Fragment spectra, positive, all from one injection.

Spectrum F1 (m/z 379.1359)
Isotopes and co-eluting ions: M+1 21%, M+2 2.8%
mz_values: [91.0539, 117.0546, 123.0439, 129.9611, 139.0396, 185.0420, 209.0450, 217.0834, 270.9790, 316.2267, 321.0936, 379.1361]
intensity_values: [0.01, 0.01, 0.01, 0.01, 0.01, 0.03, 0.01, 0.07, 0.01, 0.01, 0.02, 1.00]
Ion C17H24NaO8+, likely [M+Na]+ of C17H24O8; structure open. RT = 4.5 min Energy setting: 60.
Peak formulas, by exact mass: m/z 379.1361 C17H24NaO8+ precursor | m/z 321.0936 C14H18NaO7+ (loss of C3H6O) | m/z 217.0834 C11H14NaO3+ | m/z 209.0450 C10H9O5+ | m/z 185.0420 C6H10NaO5+ | m/z 139.0396 C7H7O3+ | m/z 123.0439 C7H7O2+ | m/z 117.0546 C5H9O3+ | m/z 91.0539 C7H7+

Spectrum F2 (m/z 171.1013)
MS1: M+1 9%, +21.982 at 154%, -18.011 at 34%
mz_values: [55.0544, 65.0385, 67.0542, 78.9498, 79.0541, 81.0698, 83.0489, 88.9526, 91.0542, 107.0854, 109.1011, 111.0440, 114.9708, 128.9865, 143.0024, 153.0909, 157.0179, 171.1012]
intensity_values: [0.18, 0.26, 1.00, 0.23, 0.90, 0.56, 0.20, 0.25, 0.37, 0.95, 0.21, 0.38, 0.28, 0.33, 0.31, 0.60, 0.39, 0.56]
The ion is C9H15O3+. RT = 4.5 min Energy setting: 60.
Peak formulas, by exact mass: m/z 171.1012 C9H15O3+ precursor | m/z 153.0909 C9H13O2+ (loss of H2O) | m/z 111.0440 C6H7O2+ (loss of C3H8O) | m/z 109.1011 C8H13+ (loss of CH2O3) | m/z 107.0854 C8H11+ (loss of CH2O2 + H2O) | m/z 91.0542 C7H7+ (loss of C2H8O3) | m/z 83.0489 C5H7O+ (loss of C4H8O2) | m/z 81.0698 C6H9+ (loss of C3H6O3) | m/z 79.0541 C6H7+ (loss of C3H8O3) | m/z 67.0542 C5H7+ | m/z 65.0385 C5H5+ | m/z 55.0544 C4H7+

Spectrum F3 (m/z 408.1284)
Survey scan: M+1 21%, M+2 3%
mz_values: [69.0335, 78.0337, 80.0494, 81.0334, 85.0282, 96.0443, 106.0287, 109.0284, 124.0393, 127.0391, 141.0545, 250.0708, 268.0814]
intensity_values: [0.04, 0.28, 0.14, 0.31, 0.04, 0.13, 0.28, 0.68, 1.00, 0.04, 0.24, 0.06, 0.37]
The ion is C19H22NO9+. RT = 4.5 min Energy setting: 60.
Peak formulas, by exact mass: m/z 268.0814 C12H14NO6+ | m/z 250.0708 C12H12NO5+ | m/z 141.0545 C7H9O3+ | m/z 127.0391 C6H7O3+ | m/z 124.0393 C6H6NO2+ | m/z 109.0284 C6H5O2+ | m/z 106.0287 C6H4NO+ | m/z 96.0443 C5H6NO+ | m/z 85.0282 C4H5O2+ | m/z 81.0334 C5H5O+ | m/z 80.0494 C5H6N+ | m/z 78.0337 C5H4N+

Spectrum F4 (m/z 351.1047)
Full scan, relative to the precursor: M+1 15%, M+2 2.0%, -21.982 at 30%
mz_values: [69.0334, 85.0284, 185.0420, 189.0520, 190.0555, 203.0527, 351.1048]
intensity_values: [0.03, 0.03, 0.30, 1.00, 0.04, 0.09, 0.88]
Ion C15H20NaO8+, likely [M+Na]+ of C15H20O8; structure open. RT = 4.5 min Energy setting: 60.
Peak formulas, by exact mass: m/z 351.1048 C15H20NaO8+ precursor | m/z 203.0527 C6H12NaO6+ | m/z 189.0520 C9H10NaO3+ | m/z 185.0420 C6H10NaO5+

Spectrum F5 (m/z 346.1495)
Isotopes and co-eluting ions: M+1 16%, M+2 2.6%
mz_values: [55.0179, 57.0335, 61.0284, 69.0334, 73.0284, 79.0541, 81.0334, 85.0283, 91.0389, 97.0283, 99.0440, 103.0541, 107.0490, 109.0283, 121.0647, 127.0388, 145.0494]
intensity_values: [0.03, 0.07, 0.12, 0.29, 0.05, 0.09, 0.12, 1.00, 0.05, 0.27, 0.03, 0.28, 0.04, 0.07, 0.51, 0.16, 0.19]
Ion C15H24NO8+, likely [M+NH4]+ of C15H20O8; structure open. RT = 4.5 min Energy setting: 60.
Chance of each structure for C15H20O8 [M+NH4]+: 3-phenyllactyl-glucose, O=C(OC1OC(CO)C(O)C(O)C1O)C(O)Cc1ccccc1, p=0.14 | O=C(O)C(Cc1ccccc1)OC1OC(CO)C(O)C(O)C1O (in silico), p=0.06 | O=C(O)C(COC1OC(CO)C(O)C(O)C1O)c1ccccc1, p=0.03 | other, p=0.77
Peak formulas, by exact mass: m/z 145.0494 C6H9O4+ | m/z 127.0388 C6H7O3+ | m/z 121.0647 C8H9O+ | m/z 109.0283 C6H5O2+ | m/z 103.0541 C8H7+ | m/z 97.0283 C5H5O2+ | m/z 91.0389 C3H7O3+ | m/z 85.0283 C4H5O2+ | m/z 81.0334 C5H5O+ | m/z 79.0541 C6H7+ | m/z 73.0284 C3H5O2+ | m/z 69.0334 C4H5O+ | m/z 61.0284 C2H5O2+ | m/z 57.0335 C3H5O+

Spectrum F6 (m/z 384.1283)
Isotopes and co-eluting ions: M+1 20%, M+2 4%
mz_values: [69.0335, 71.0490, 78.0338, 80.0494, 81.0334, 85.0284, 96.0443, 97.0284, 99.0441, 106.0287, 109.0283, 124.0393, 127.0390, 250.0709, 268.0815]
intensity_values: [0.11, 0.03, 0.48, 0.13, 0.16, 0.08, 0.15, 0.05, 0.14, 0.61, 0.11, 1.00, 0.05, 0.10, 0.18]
Tentative composition C17H22NO9+. RT = 4.6 min Energy setting: 60.
Peak formulas, by exact mass: m/z 268.0815 C12H14NO6+ | m/z 250.0709 C12H12NO5+ | m/z 127.0390 C6H7O3+ | m/z 124.0393 C6H6NO2+ | m/z 109.0283 C6H5O2+ | m/z 106.0287 C6H4NO+ | m/z 99.0441 C5H7O2+ | m/z 97.0284 C5H5O2+ | m/z 96.0443 C5H6NO+ | m/z 85.0284 C4H5O2+ | m/z 81.0334 C5H5O+ | m/z 80.0494 C5H6N+ | m/z 78.0338 C5H4N+ | m/z 69.0335 C4H5O+

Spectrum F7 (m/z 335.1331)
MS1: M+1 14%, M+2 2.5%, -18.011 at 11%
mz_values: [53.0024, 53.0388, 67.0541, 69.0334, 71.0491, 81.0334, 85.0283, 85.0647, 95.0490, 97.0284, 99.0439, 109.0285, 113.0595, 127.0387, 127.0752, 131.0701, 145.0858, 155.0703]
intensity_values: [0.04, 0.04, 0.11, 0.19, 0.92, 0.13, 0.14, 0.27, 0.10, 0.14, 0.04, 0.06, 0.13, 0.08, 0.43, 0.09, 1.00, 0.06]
The ion is C14H23O9+. RT = 4.6 min Energy setting: 60.
Peak formulas, by exact mass: m/z 155.0703 C8H11O3+ | m/z 145.0858 C7H13O3+ | m/z 131.0701 C6H11O3+ | m/z 127.0752 C7H11O2+ | m/z 127.0387 C6H7O3+ | m/z 113.0595 C6H9O2+ | m/z 109.0285 C6H5O2+ | m/z 97.0284 C5H5O2+ | m/z 95.0490 C6H7O+ | m/z 85.0647 C5H9O+ | m/z 85.0283 C4H5O2+ | m/z 81.0334 C5H5O+ | m/z 71.0491 C4H7O+ | m/z 69.0334 C4H5O+ | m/z 67.0541 C5H7+ | m/z 53.0388 C4H5+

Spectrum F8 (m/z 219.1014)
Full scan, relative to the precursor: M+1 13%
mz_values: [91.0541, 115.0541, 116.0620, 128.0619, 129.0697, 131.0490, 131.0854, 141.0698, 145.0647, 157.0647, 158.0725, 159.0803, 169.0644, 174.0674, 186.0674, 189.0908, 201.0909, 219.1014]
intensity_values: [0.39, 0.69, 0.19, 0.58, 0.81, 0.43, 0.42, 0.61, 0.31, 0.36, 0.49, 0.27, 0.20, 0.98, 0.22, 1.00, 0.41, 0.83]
The ion is C13H15O3+. RT = 4.6 min Energy setting: 60.
Peak formulas, by exact mass: m/z 219.1014 C13H15O3+ precursor | m/z 201.0909 C13H13O2+ (loss of H2O) | m/z 189.0908 C12H13O2+ (loss of CH2O) | m/z 186.0674 C12H10O2+• | m/z 174.0674 C11H10O2+• | m/z 169.0644 C12H9O+ (loss of CH6O2) | m/z 159.0803 C11H11O+ (loss of C2H4O2) | m/z 158.0725 C11H10O+• | m/z 157.0647 C11H9O+ (loss of C2H6O2) | m/z 145.0647 C10H9O+ (loss of C3H6O2) | m/z 141.0698 C11H9+ (loss of C2H6O3) | m/z 131.0854 C10H11+ (loss of C3H4O3) | m/z 131.0490 C9H7O+ (loss of C4H8O2) | m/z 129.0697 C10H9+ (loss of C3H6O3) | m/z 128.0619 C10H8+• | m/z 116.0620 C9H8+• | m/z 115.0541 C9H7+ | m/z 91.0541 C7H7+

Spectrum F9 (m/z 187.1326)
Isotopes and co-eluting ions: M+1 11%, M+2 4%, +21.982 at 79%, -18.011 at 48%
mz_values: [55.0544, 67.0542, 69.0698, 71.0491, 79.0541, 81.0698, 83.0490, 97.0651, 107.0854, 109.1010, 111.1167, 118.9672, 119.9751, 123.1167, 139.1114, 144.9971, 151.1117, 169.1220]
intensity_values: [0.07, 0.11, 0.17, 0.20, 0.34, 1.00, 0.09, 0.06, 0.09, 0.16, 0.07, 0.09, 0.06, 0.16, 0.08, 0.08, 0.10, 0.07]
The ion is C10H19O3+. RT = 4.6 min Energy setting: 60.
Peak formulas, by exact mass: m/z 169.1220 C10H17O2+ (loss of H2O) | m/z 151.1117 C10H15O+ (loss of 2 H2O) | m/z 139.1114 C9H15O+ (loss of CH4O2) | m/z 123.1167 C9H15+ (loss of CH2O2 + H2O) | m/z 111.1167 C8H15+ (loss of C2H4O3) | m/z 109.1010 C8H13+ (loss of C2H6O3) | m/z 107.0854 C8H11+ (loss of C2H8O3) | m/z 97.0651 C6H9O+ (loss of C4H10O2) | m/z 83.0490 C5H7O+ | m/z 81.0698 C6H9+ | m/z 79.0541 C6H7+ | m/z 71.0491 C4H7O+ | m/z 69.0698 C5H9+ | m/z 67.0542 C5H7+ | m/z 55.0544 C4H7+

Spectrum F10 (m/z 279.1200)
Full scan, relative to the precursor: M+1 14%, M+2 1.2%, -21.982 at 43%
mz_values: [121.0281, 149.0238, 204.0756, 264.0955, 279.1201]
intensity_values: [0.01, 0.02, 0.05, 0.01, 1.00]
Ion C13H20NaO5+, likely [M+Na]+ of C13H20O5; structure open. This ion alone may not settle the call. RT = 4.6 min Energy setting: 60.
Peak formulas, by exact mass: m/z 279.1201 C13H20NaO5+ precursor | m/z 204.0756 C10H13NaO3+• | m/z 149.0238 C8H5O3+ | m/z 121.0281 C7H5O2+

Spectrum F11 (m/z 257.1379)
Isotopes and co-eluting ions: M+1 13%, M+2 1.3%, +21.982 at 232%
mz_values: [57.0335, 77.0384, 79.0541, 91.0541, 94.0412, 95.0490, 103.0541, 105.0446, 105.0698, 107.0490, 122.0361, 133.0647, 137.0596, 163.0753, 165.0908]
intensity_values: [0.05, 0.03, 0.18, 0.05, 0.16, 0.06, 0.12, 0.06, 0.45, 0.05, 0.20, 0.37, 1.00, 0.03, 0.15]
Ion C13H21O5+, likely [M+H]+ of C13H20O5; structure open. RT = 4.6 min Energy setting: 60.
Chance of each structure for C13H20O5 [M+H]+: 2-[4-(3-Hydroxypropyl)-2-methoxyphenoxy]-1,3-propanediol, COc1cc(CCCO)ccc1OC(CO)CO, p=0.50 | other, p=0.50
Peak formulas, by exact mass: m/z 165.0908 C10H13O2+ (loss of C3H8O3) | m/z 137.0596 C8H9O2+ | m/z 133.0647 C9H9O+ | m/z 122.0361 C7H6O2+• | m/z 107.0490 C7H7O+ | m/z 105.0698 C8H9+ | m/z 103.0541 C8H7+ | m/z 95.0490 C6H7O+ | m/z 94.0412 C6H6O+• | m/z 91.0541 C7H7+ | m/z 79.0541 C6H7+ | m/z 57.0335 C3H5O+

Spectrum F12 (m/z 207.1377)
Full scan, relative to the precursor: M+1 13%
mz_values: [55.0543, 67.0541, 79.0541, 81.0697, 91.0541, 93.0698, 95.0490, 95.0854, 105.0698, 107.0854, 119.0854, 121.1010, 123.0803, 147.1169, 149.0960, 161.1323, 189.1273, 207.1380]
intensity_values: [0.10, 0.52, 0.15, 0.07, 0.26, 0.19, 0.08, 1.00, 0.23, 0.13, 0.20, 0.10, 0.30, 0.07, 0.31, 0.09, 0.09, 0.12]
The ion is C13H19O2+. RT = 4.7 min Energy setting: 60.
Chance of each structure for C13H18O2 [M+H]+: 4-Oxo-b-ionone, CC(=O)C=CC1=C(C)C(=O)CCC1(C)C, p=0.08 | 3,5,5-trimethyl-4-[(E)-3-oxobut-1-enyl]cyclohex-2-en-1-one, CC(=O)C=CC1C(C)=CC(=O)CC1(C)C, p=0.05 | other, p=0.87
Peak formulas, by exact mass: m/z 207.1380 C13H19O2+ precursor | m/z 189.1273 C13H17O+ (loss of H2O) | m/z 161.1323 C12H17+ (loss of CH2O2) | m/z 149.0960 C10H13O+ (loss of C3H6O) | m/z 147.1169 C11H15+ (loss of C2H4O2) | m/z 123.0803 C8H11O+ (loss of C5H8O) | m/z 121.1010 C9H13+ (loss of C4H6O2) | m/z 119.0854 C9H11+ (loss of C4H8O2) | m/z 107.0854 C8H11+ | m/z 105.0698 C8H9+ | m/z 95.0854 C7H11+ | m/z 95.0490 C6H7O+ | m/z 93.0698 C7H9+ | m/z 91.0541 C7H7+ | m/z 81.0697 C6H9+ | m/z 79.0541 C6H7+ | m/z 67.0541 C5H7+ | m/z 55.0543 C4H7+

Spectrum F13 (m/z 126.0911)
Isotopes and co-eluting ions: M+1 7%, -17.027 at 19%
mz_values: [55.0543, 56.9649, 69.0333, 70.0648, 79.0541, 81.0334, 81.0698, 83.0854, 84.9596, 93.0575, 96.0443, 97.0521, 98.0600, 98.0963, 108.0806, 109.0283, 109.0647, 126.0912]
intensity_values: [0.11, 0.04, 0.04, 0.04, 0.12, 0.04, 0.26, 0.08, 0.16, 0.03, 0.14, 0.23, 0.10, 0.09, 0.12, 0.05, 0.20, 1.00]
The ion is C7H12NO+. RT = 4.7 min Energy setting: 60.
Peak formulas, by exact mass: m/z 126.0912 C7H12NO+ precursor | m/z 109.0647 C7H9O+ (loss of NH3) | m/z 108.0806 C7H10N+ (loss of H2O) | m/z 98.0963 C6H12N+ (loss of CO) | m/z 98.0600 C5H8NO+ (loss of C2H4) | m/z 96.0443 C5H6NO+ (loss of C2H6) | m/z 93.0575 C6H7N+• | m/z 83.0854 C6H11+ (loss of HNCO) | m/z 81.0698 C6H9+ (loss of CH3NO) | m/z 81.0334 C5H5O+ (loss of C2H7N) | m/z 79.0541 C6H7+ (loss of CH5NO) | m/z 70.0648 C4H8N+ (loss of C3H4O) | m/z 69.0333 C4H5O+ (loss of C3H7N) | m/z 55.0543 C4H7+ (loss of C3H5NO)

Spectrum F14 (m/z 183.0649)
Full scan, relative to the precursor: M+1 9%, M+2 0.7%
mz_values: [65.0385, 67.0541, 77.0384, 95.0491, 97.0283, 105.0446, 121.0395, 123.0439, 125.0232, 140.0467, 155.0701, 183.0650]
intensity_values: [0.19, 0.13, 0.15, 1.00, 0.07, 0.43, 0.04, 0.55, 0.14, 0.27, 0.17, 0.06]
Neutral formula C9H10O4 ([M+H]+); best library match Syringaldehyde, SMILES COc1cc(C=O)cc(OC)c1O. RT = 4.7 min Energy setting: 60.
Peak formulas, by exact mass: m/z 183.0650 C9H11O4+ precursor | m/z 155.0701 C8H11O3+ (loss of CO) | m/z 140.0467 C7H8O3+• | m/z 125.0232 C6H5O3+ (loss of C3H6O) | m/z 123.0439 C7H7O2+ (loss of C2H4O2) | m/z 95.0491 C6H7O+ (loss of C3H4O3) | m/z 77.0384 C6H5+ phenyl | m/z 67.0541 C5H7+ | m/z 65.0385 C5H5+

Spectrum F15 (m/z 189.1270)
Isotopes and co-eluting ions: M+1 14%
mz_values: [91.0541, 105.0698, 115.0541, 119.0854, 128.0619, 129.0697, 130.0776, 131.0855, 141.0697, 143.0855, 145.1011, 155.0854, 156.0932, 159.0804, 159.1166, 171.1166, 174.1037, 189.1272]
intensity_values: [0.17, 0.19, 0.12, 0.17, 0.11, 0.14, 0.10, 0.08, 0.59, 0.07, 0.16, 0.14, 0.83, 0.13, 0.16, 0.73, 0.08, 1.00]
The ion is C13H17O+. RT = 4.7 min Energy setting: 60.
Peak formulas, by exact mass: m/z 189.1272 C13H17O+ precursor | m/z 171.1166 C13H15+ (loss of H2O) | m/z 159.1166 C12H15+ (loss of CH2O) | m/z 159.0804 C11H11O+ (loss of C2H6) | m/z 156.0932 C12H12+• | m/z 155.0854 C12H11+ (loss of CH6O) | m/z 145.1011 C11H13+ (loss of C2H4O) | m/z 143.0855 C11H11+ (loss of C2H6O) | m/z 141.0697 C11H9+ (loss of C2H8O) | m/z 131.0855 C10H11+ (loss of C3H6O) | m/z 130.0776 C10H10+• | m/z 129.0697 C10H9+ (loss of C3H8O) | m/z 128.0619 C10H8+• | m/z 119.0854 C9H11+ (loss of C4H6O) | m/z 115.0541 C9H7+ (loss of C4H10O) | m/z 105.0698 C8H9+ (loss of C5H8O) | m/z 91.0541 C7H7+ (loss of C6H10O)

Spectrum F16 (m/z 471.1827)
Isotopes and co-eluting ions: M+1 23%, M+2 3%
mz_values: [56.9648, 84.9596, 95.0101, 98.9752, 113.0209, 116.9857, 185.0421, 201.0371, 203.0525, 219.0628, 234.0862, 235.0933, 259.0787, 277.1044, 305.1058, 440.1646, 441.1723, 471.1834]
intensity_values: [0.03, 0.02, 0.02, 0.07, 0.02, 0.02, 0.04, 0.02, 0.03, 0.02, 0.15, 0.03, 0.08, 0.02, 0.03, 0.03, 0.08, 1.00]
Ion C20H32NaO11+, likely [M+Na]+ of C20H32O11; structure open. RT = 4.7 min Energy setting: 60.
Chance of each structure for C20H32O11 [M+Na]+: COc1cc(CCCO)cc(OC)c1OC(CO)COC1OC(CO)C(O)C(O)C1O (in silico), p=0.19 | COc1cc(OC(CO)COC2OC(CO)C(O)C(O)C2O)c(OC)cc1CCCO, p=0.13 | other, p=0.68
Peak formulas, by exact mass: m/z 471.1834 C20H32NaO11+ precursor | m/z 441.1723 C19H30NaO10+ (loss of CH2O) | m/z 440.1646 C19H29NaO10+• | m/z 277.1044 C13H18NaO5+ | m/z 259.0787 C9H16NaO7+ | m/z 235.0933 C11H16NaO4+ | m/z 234.0862 C11H15NaO4+• | m/z 219.0628 C10H12NaO4+ | m/z 203.0525 C6H12NaO6+ | m/z 201.0371 C6H10NaO6+ | m/z 185.0421 C6H10NaO5+ | m/z 113.0209 C3H6NaO3+ | m/z 95.0101 C3H4NaO2+

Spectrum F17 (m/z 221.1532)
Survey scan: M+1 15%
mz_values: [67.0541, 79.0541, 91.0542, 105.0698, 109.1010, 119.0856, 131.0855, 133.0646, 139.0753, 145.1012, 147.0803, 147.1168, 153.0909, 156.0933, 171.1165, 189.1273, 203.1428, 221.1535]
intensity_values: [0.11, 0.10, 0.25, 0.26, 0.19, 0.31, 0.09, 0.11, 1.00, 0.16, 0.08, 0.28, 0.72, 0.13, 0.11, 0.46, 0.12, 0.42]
The ion is C14H21O2+. RT = 4.7 min Energy setting: 60.
Peak formulas, by exact mass: m/z 221.1535 C14H21O2+ precursor | m/z 203.1428 C14H19O+ (loss of H2O) | m/z 189.1273 C13H17O+ (loss of CH4O) | m/z 171.1165 C13H15+ (loss of CH6O2) | m/z 156.0933 C12H12+• | m/z 153.0909 C9H13O2+ (loss of C5H8) | m/z 147.1168 C11H15+ (loss of C3H6O2) | m/z 147.0803 C10H11O+ (loss of C4H10O) | m/z 145.1012 C11H13+ (loss of C3H8O2) | m/z 139.0753 C8H11O2+ (loss of C6H10) | m/z 133.0646 C9H9O+ (loss of C5H12O) | m/z 131.0855 C10H11+ (loss of C4H10O2) | m/z 119.0856 C9H11+ | m/z 109.1010 C8H13+ | m/z 105.0698 C8H9+ | m/z 91.0542 C7H7+ | m/z 79.0541 C6H7+ | m/z 67.0541 C5H7+

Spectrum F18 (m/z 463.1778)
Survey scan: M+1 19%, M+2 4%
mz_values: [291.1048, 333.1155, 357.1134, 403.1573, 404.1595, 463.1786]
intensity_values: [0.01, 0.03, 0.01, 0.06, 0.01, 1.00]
Ion C18H32NaO12+, likely [M+Na]+ of C18H32O12; structure open. RT = 4.8 min Energy setting: 60.
Peak formulas, by exact mass: m/z 463.1786 C18H32NaO12+ precursor | m/z 403.1573 C16H28NaO10+ (loss of C2H4O2) | m/z 333.1155 C12H22NaO9+ | m/z 291.1048 C10H20NaO8+

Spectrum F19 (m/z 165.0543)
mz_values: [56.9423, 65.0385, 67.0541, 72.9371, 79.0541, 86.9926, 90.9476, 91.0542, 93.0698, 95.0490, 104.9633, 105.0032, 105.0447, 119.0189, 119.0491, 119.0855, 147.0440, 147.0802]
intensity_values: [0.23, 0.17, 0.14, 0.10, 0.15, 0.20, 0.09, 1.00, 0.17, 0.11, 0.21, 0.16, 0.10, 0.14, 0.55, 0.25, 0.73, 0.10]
The ion is C9H9O3+. Possibly formed in the source. RT = 4.8 min Energy setting: 60.
Peak formulas, by exact mass: m/z 147.0440 C9H7O2+ (loss of H2O) | m/z 119.0491 C8H7O+ (loss of CH2O2) | m/z 95.0490 C6H7O+ (loss of C3H2O2) | m/z 93.0698 C7H9+ (loss of C2O3) | m/z 91.0542 C7H7+ (loss of C2H2O3) | m/z 79.0541 C6H7+ (loss of C3H2O3) | m/z 67.0541 C5H7+ (loss of C4H2O3) | m/z 65.0385 C5H5+

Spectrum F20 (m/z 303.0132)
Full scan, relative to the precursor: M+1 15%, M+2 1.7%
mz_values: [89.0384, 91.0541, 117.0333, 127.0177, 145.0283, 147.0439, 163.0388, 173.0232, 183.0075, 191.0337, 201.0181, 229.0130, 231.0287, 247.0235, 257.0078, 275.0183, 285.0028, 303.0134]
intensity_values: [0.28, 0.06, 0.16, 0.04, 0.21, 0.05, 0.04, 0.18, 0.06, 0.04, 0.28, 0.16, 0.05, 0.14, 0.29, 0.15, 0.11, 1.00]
C14H6O8, seen as [M+H]+. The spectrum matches Ellagic acid, O=c1oc2c(O)c(O)cc3c(=O)oc4c(O)c(O)cc1c4c23 (MSI level 2). RT = 4.8 min Energy setting: 60.
Peak formulas, by exact mass: m/z 303.0134 C14H7O8+ precursor | m/z 275.0183 C13H7O7+ (loss of CO) | m/z 247.0235 C12H7O6+ (loss of C2O2) | m/z 231.0287 C12H7O5+ (loss of C2O3)

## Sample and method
Species: Quercus ilex
Acquired on: Thermo Q Exactive Orbitrap
Time: day 12
Treatment: control (watered, not inoculated)
Material: leaf
Method: positive mode
Sample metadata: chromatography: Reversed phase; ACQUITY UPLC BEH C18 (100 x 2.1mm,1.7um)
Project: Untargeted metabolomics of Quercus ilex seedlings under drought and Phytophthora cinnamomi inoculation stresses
